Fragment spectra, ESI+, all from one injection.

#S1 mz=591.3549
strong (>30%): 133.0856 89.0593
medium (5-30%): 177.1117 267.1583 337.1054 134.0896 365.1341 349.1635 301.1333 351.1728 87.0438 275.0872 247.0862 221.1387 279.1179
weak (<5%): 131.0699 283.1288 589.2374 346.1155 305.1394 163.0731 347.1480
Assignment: [M+H]+ of C26H54O14. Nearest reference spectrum HO-PEG13-OH, OCCOCCOCCOCCOCCOCCOCCOCCOCCOCCOCCOCCOCCO; the fit is partial, so an isomer is as likely. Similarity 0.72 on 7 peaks. Elutes at 203 s.
Fragment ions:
- 221.1387 C10H21O5+
- 177.1117 C8H17O4+
- 133.0856 C6H13O3+
- 131.0699 C6H11O3+
- 89.0593 C4H9O2+
- 87.0438 C4H7O2+

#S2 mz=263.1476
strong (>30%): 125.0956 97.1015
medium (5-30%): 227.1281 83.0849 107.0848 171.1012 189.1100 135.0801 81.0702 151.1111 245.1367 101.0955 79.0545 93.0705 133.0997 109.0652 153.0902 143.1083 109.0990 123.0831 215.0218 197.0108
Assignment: Tentative: MG 9:1;O2 (C12H22O6, [M+H]+). (monoacylglycerol). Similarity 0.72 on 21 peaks. Elutes at 205 s.
Fragment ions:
- 245.1367 C12H21O5+ loss of H2O
- 227.1281 C12H19O4+ loss of 2 H2O
- 171.1012 C9H15O3+ loss of C3H8O3
- 153.0902 C9H13O2+
- 143.1083 C8H15O2+
- 135.0801 C9H11O+
- 125.0956 C8H13O+
- 107.0848 C8H11+
- 97.1015 C7H13+
- 93.0705 C7H9+
- 83.0849 C6H11+
- 81.0702 C6H9+
- 79.0545 C6H7+

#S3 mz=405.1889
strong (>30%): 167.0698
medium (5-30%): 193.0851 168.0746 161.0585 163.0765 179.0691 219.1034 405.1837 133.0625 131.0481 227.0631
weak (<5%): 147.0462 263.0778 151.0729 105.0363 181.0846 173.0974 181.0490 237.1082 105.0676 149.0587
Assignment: Ion formula C22H29O7+; adduct and structure open. Estimated probability 1.00. Elutes at 207 s.
Fragment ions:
- 219.1034 C13H15O3+
- 193.0851 C11H13O3+
- 181.0846 C10H13O3+
- 181.0490 C9H9O4+
- 179.0691 C10H11O3+
- 173.0974 C12H13O+
- 167.0698 C9H11O3+
- 163.0765 C10H11O2+
- 161.0585 C10H9O2+
- 147.0462 C9H7O2+
- 131.0481 C9H7O+

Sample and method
Organism: Homo sapiens
Instrument: maXis
Preparation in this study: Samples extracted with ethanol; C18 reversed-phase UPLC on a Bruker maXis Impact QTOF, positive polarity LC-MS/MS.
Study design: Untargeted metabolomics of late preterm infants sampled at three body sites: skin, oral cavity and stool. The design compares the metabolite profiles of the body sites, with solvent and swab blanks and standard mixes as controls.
Clinical group: healthy late preterm infant
Method: C18 RP-UPLC maXis Impact positive mode
Material: skin swab
